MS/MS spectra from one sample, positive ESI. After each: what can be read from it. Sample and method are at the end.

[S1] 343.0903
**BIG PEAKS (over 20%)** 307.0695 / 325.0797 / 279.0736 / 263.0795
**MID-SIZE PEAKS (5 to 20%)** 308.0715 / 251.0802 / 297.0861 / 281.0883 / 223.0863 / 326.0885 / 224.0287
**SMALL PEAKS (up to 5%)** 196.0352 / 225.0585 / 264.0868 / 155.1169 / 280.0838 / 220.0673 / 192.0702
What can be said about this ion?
Likely formula C17H14N2O6 ([M+H]+, ion C17H15N2O6+). (p = 0.83). RT = 3.0 min.
Fragment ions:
223.0863 C14H11N2O+
251.0802 C15H11N2O2+ loss of C2H4O4
279.0736 C13H13NO6+•
297.0861 C16H13N2O4+ loss of CH2O2
307.0695 C17H11N2O4+ loss of 2 H2O
325.0797 C17H13N2O5+ loss of H2O

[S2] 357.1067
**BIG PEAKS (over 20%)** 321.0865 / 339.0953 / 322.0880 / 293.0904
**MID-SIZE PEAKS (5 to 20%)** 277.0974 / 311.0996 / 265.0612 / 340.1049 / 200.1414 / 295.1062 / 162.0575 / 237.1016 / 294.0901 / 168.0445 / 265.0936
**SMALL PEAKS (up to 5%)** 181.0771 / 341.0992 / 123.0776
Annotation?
Likely formula C18H16N2O6 ([M+H]+, ion C18H17N2O6+). (p = 0.95). RT = 3.3 min.
Candidates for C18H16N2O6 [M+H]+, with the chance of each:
minocromil, CCCc1c2nc(C(=O)O)cc(NC)c2cc2c(=O)cc(C(=O)O)oc12: 0.06
CC1(C)C=Cc2cc(-c3c(C(=O)O)c(N)[nH]c(=O)c3C(=O)O)ccc2O1: 0.03
CCCCc1cc2c(=O)cc(C(=O)O)[nH]c2c2c(=O)cc(C(=O)O)[nH]c12: 0.03
not listed: 0.88
Fragment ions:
168.0445 C11H6NO+
237.1016 C15H13N2O+
277.0974 C17H13N2O2+ loss of CH4O4
293.0904 C17H13N2O3+ loss of CH2O2 + H2O
295.1062 C17H15N2O3+ loss of CH2O3
321.0865 C18H13N2O4+ loss of 2 H2O
339.0953 C18H15N2O5+ loss of H2O

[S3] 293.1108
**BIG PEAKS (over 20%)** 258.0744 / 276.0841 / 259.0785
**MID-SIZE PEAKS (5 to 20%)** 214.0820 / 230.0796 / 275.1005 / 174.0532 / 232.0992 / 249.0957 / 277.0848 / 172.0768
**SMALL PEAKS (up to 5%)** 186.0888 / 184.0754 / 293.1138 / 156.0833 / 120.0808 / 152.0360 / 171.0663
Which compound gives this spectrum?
The ion is C14H17N2O5+. (p = 1.00). RT = 3.3 min.
Fragment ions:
184.0754 C12H10NO+
214.0820 C10H14O5+•
230.0796 C13H12NO3+ loss of CH5NO2
258.0744 C14H12NO4+ loss of H2O + NH3
293.1138 C14H17N2O5+ (precursor)

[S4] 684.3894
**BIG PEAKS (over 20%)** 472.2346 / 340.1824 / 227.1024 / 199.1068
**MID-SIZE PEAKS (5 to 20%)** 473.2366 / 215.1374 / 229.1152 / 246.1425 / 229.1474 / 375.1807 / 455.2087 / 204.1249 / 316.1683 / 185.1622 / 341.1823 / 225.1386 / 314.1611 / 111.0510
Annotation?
Likely formula C31H53N7O10 ([M+H]+, ion C31H54N7O10+). Likely class: Carboxylic acids and derivatives. (p = 0.93). RT = 3.5 min.
Fragment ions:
199.1068 C9H15N2O3+
225.1386 C15H17N2+
314.1611 C16H20N5O2+
316.1683 C22H22NO+
340.1824 C11H26N5O7+
455.2087 C15H31N6O10+
472.2346 C15H34N7O10+

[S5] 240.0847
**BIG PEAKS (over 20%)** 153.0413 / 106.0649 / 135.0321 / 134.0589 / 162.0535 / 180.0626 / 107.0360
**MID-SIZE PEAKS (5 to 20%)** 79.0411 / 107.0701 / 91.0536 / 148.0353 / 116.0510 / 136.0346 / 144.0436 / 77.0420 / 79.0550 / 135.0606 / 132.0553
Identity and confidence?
Likely formula C11H13NO5 ([M+H]+, ion C11H14NO5+). (p = 0.96). RT = 3.5 min.
Fragment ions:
79.0411 C5H5N+•
79.0550 C6H7+
91.0536 C7H7+
106.0649 C7H8N+
107.0360 C6H5NO+•
134.0589 C8H8NO+
135.0321 C7H5NO2+•
144.0436 C9H6NO+ loss of C2H8O4
153.0413 C7H7NO3+•
162.0535 C9H8NO2+ loss of C2H6O3

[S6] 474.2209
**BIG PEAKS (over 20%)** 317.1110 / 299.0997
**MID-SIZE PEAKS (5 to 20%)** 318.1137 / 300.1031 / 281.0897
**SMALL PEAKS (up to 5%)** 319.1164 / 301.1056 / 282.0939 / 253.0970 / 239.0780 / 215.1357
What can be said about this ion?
The ion is C24H32N3O7+. (p = 0.96). RT = 3.7 min.
Fragment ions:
299.0997 C13H17NO7+•
317.1110 C16H17N2O5+

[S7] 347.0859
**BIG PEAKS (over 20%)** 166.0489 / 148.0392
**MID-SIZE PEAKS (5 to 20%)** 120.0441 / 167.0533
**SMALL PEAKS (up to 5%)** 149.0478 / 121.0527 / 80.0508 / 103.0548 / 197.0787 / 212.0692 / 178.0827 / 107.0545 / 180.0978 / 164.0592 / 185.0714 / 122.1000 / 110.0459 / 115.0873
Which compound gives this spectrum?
Likely formula C16H14N2O7 ([M+H]+, ion C16H15N2O7+). (p = 0.94). RT = 3.8 min.
Fragment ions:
120.0441 C7H6NO+
148.0392 C8H6NO2+
166.0489 C8H8NO3+

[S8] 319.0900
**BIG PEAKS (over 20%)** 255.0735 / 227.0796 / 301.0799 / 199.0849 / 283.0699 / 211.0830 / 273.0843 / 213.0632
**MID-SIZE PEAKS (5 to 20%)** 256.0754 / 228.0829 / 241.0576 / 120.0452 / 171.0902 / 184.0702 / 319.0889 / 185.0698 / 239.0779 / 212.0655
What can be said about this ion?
Likely formula C15H14N2O6 ([M+H]+, ion C15H15N2O6+). (p = 0.94). RT = 3.8 min.
Fragment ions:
171.0902 C11H11N2+
185.0698 C11H9N2O+
213.0632 C9H11NO5+•
239.0779 C11H13NO5+•
241.0576 C10H11NO6+•
255.0735 C11H13NO6+•
283.0699 C15H11N2O4+ loss of 2 H2O
301.0799 C15H13N2O5+ loss of H2O
319.0889 C15H15N2O6+ (precursor)

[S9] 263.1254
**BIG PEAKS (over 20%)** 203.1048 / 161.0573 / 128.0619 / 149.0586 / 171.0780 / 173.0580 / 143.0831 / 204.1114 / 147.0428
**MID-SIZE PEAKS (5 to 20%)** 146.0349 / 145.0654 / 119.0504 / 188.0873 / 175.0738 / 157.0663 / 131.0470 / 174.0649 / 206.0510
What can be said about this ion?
No annotation. RT = 4.3 min

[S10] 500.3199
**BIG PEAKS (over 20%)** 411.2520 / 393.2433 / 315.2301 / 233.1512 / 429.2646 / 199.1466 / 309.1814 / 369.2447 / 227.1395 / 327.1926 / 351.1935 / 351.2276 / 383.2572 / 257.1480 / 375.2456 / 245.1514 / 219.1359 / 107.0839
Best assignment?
Unknown. RT = 4.4 min

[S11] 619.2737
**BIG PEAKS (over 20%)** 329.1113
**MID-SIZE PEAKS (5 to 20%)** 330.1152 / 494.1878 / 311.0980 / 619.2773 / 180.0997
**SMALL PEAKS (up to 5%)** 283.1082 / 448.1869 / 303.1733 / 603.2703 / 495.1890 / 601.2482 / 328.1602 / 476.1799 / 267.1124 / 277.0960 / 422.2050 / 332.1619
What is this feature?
Likely formula C33H38N4O8 ([M+H]+, ion C33H39N4O8+). Likely class: Tetrapyrroles and derivatives. (p = 0.91). RT = 4.6 min.
Fragment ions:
180.0997 C8H12N4O+•
311.0980 C12H15N4O6+
329.1113 C17H17N2O5+
619.2773 C33H39N4O8+ (precursor)

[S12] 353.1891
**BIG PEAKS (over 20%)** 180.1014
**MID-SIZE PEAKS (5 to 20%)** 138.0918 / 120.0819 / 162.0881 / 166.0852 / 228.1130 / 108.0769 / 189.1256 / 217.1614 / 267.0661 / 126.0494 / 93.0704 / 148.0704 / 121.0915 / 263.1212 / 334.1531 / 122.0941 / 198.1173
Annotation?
Unknown. RT = 5.0 min

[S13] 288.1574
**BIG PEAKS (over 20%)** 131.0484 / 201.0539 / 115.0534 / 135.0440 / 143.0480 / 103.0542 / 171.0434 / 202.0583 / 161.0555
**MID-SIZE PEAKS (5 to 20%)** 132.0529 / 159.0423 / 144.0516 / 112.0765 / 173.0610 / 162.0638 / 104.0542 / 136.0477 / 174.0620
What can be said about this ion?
The ion is C17H22NO3+. Likely class: Benzodioxoles. (p = 1.00). RT = 5.8 min.
Fragment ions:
103.0542 C8H7+
115.0534 C9H7+
131.0484 C9H7O+
135.0440 C8H7O2+
143.0480 C10H7O+
171.0434 C11H7O2+
201.0539 C12H9O3+ loss of C5H13N

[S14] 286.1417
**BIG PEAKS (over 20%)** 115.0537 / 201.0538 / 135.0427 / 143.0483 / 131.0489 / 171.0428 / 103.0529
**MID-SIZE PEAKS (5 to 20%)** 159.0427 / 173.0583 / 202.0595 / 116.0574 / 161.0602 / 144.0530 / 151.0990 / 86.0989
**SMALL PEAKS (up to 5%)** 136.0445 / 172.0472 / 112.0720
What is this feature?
Neutral formula C17H19NO3 ([M+H]+); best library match Piperine, SMILES O=C(C=CC=Cc1ccc2c(c1)OCO2)N1CCCCC1. Belongs to Alkaloids and derivatives. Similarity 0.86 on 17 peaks. RT = 5.9 min.
Fragment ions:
115.0537 C9H7+
131.0489 C9H7O+
135.0427 C8H7O2+
143.0483 C10H7O+
159.0427 C10H7O2+
161.0602 C10H9O2+
171.0428 C11H7O2+
173.0583 C11H9O2+ (*C=CC=Cc1ccc2c(c1)OCO2)
201.0538 C12H9O3+ (*C(=O)C=CC=Cc1ccc2c(c1)OCO2)

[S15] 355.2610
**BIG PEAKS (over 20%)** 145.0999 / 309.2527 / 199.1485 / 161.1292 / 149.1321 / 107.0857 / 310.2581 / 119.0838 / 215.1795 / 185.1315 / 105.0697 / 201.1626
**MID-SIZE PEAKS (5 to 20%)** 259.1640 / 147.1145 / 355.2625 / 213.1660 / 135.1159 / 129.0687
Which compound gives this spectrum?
The ion is C24H35O2+. May be an in-source fragment. (p = 0.97). RT = 5.9 min.
Fragment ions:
105.0697 C8H9+
107.0857 C8H11+
129.0687 C10H9+
135.1159 C10H15+
145.0999 C11H13+
149.1321 C11H17+
185.1315 C14H17+
199.1485 C15H19+
201.1626 C15H21+
215.1795 C16H23+
355.2625 C24H35O2+ (precursor)

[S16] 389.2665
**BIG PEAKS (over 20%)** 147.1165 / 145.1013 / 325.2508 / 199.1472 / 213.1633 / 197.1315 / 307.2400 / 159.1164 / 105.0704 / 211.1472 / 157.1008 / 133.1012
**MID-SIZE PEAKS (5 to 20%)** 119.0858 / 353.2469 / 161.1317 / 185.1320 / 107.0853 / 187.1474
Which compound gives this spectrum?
The ion is C24H37O4+. Likely class: Steroids and steroid derivatives. (p = 1.00). RT = 6.1 min.
Fragment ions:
105.0704 C8H9+
107.0853 C8H11+
119.0858 C9H11+
133.1012 C10H13+
145.1013 C11H13+
147.1165 C11H15+
157.1008 C12H13+
159.1164 C12H15+
161.1317 C12H17+
185.1320 C14H17+
187.1474 C14H19+
197.1315 C15H17+
199.1472 C15H19+
211.1472 C16H19+
213.1633 C16H21+
307.2400 C23H31+ loss of CH6O4
325.2508 C23H33O+ loss of CH2O2 + H2O
353.2469 C24H33O2+ loss of 2 H2O

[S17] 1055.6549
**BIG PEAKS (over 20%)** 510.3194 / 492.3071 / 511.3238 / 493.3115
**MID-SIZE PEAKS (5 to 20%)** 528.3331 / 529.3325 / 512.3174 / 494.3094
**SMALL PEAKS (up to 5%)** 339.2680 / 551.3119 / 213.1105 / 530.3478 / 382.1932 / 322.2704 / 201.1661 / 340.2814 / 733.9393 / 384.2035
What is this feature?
The ion is C62H91N2O12+. (p = 0.92). RT = 6.1 min.
Fragment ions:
339.2680 C24H35O+
492.3071 C28H44O7+•
510.3194 C31H44NO5+

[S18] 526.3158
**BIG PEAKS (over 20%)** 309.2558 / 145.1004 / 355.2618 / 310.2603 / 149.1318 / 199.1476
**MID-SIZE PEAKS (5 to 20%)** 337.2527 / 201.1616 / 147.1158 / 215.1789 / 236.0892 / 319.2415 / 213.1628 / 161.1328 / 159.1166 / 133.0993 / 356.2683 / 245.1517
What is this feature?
The ion is best explained as C28H48NO6S+. RT = 6.2 min.
Fragment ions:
145.1004 C11H13+
147.1158 C11H15+
149.1318 C11H17+
159.1166 C12H15+
161.1328 C12H17+
199.1476 C15H19+
213.1628 C16H21+
215.1789 C16H23+
309.2558 C23H33+
355.2618 C24H35O2+

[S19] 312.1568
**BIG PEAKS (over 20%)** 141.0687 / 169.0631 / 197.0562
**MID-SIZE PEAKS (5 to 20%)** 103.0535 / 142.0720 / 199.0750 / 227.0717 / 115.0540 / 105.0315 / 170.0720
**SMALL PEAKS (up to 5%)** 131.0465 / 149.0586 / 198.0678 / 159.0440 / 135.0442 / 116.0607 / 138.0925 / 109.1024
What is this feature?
The ion is C19H22NO3+. (p = 1.00). RT = 6.3 min.
Fragment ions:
103.0535 C8H7+
115.0540 C9H7+
141.0687 C11H9+
149.0586 C9H9O2+
159.0440 C10H7O2+
199.0750 C13H11O2+

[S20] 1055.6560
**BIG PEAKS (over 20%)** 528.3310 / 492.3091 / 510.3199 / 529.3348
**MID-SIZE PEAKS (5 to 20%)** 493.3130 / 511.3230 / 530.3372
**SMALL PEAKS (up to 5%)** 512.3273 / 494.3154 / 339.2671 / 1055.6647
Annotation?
[2M+H]+ of C28H49NO6S; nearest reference CC(CCC(=O)NCC(C)(C)S(=O)(=O)O)C1CCC2C3C(O)CC4CC(O)CCC4(C)C3CCC12C, or a close isomer. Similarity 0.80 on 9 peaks. RT = 6.5 min.
Fragment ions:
339.2671 C24H35O+
492.3091 C31H42NO4+
1055.6647 C56H99N2O12S2+ (precursor)

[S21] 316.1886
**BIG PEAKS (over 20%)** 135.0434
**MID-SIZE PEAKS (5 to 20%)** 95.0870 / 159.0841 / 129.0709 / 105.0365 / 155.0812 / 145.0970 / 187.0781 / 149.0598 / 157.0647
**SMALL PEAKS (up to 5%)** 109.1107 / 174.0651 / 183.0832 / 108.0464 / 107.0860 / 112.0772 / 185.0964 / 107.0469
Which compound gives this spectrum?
The ion is C19H26NO3+. (p = 0.98). RT = 6.5 min.
Fragment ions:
107.0860 C8H11+
135.0434 C8H7O2+
149.0598 C9H9O2+
157.0647 C11H9O+
185.0964 C13H13O+

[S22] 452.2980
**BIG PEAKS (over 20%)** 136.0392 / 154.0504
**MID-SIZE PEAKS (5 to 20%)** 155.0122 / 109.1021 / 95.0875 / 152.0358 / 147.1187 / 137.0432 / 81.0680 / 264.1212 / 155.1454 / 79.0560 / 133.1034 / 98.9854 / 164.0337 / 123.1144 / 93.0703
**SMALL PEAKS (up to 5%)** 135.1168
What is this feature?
The ion is C25H42NO6+. (p = 0.99). RT = 6.6 min.
Fragment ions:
93.0703 C7H9+
135.1168 C10H15+
154.0504 C7H8NO3+
164.0337 C8H6NO3+
264.1212 C14H18NO4+

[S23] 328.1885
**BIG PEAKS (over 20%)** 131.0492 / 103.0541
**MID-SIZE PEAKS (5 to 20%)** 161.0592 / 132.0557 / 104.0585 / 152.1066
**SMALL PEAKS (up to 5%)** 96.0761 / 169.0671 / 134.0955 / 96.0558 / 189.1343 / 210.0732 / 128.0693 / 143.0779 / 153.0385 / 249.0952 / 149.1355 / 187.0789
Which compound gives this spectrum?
The ion is C20H26NO3+. (p = 1.00). RT = 6.7 min.
Fragment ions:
103.0541 C8H7+
131.0492 C9H7O+
152.1066 C9H14NO+
161.0592 C10H9O2+

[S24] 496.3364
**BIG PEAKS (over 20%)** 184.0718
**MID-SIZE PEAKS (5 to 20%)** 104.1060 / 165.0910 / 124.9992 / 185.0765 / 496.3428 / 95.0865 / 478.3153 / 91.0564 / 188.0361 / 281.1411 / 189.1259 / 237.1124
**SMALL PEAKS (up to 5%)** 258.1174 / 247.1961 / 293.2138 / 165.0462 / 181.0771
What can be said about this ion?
Level 3: LPC 16:0 | C24H50NO7P | [M+H]+. The spectrum gives chain length, not branching or attachment site. RT = 6.7 min.
Fragment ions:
104.1060 C5H14NO+
124.9992 C2H6O4P+
165.0910 C10H13O2+
184.0718 C9H12O4+•
189.1259 C13H17O+
237.1124 C13H17O4+
496.3428 C24H51NO7P+ (precursor)

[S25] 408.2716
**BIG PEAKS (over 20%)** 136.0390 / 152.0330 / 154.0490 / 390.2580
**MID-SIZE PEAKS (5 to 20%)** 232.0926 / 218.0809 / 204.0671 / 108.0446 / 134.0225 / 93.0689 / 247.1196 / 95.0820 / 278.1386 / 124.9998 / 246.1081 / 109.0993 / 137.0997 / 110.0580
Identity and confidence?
The ion is C23H38NO5+. (p = 0.99). RT = 7.0 min.
Fragment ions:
93.0689 C7H9+
108.0446 C6H6NO+
134.0225 C7H4NO2+
136.0390 C7H6NO2+
152.0330 C7H6NO3+
154.0490 C7H8NO3+
218.0809 C12H12NO3+
247.1196 C14H17NO3+•
278.1386 C15H20NO4+

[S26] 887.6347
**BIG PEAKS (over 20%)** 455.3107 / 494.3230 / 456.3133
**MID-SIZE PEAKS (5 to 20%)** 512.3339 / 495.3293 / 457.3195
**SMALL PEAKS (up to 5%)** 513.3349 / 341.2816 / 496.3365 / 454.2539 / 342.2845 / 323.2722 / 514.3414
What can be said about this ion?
The ion is C54H88NaO8+. (p = 0.91). RT = 7.3 min.
Fragment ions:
455.3107 C27H44NaO4+
494.3230 C28H46O7+•
512.3339 C28H48O8+•

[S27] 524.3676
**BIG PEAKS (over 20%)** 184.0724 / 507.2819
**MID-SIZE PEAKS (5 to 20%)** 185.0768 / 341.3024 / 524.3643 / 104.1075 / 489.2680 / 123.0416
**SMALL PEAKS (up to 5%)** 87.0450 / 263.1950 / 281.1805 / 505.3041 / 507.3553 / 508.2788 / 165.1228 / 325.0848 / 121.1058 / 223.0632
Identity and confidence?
[M+H]+ of LPC 18:0, C26H54NO7P (rule-based lipid annotation). RT = 7.4 min.
Fragment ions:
104.1075 C5H14NO+
184.0724 C5H15NO4P+
524.3643 C26H55NO7P+ (precursor)

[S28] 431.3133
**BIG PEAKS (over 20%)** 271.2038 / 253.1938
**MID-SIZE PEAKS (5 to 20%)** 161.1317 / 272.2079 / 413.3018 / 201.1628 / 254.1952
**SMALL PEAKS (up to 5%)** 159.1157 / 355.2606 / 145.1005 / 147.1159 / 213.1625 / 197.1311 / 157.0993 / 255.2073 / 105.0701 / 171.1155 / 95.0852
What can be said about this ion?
The ion is C27H43O4+. Likely class: Steroids and steroid derivatives. (p = 1.00). RT = 7.5 min.
Fragment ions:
145.1005 C11H13+
147.1159 C11H15+
159.1157 C12H15+
161.1317 C12H17+
201.1628 C15H21+
253.1938 C19H25+
271.2038 C19H27O+

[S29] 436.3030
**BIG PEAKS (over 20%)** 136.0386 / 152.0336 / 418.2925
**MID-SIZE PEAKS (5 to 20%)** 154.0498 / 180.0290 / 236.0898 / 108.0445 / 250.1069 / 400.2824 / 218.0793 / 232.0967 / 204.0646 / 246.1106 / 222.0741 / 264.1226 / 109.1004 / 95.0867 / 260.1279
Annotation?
The ion is C25H42NO5+. Likely class: Benzene and substituted derivatives. (p = 1.00). RT = 7.6 min.
Fragment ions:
108.0445 C6H6NO+
109.1004 C8H13+
136.0386 C7H6NO2+
152.0336 C7H6NO3+
154.0498 C7H8NO3+
180.0290 C8H6NO4+
204.0646 C11H10NO3+
232.0967 C13H14NO3+
250.1069 C13H16NO4+
264.1226 C14H18NO4+
400.2824 C25H38NO3+ loss of 2 H2O
418.2925 C25H40NO4+ loss of H2O

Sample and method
The study covers: Homo sapiens, Bacteria
Acquired on: Orbitrap Fusion
Preparation in this study: Fecal samples; TMT MS3 quantitative proteomics on Orbitrap Fusion; metabolomics by LC-MS/MS on Bruker Maxis qTOF.
Data set: UC Severity Multiomics MSV000082094
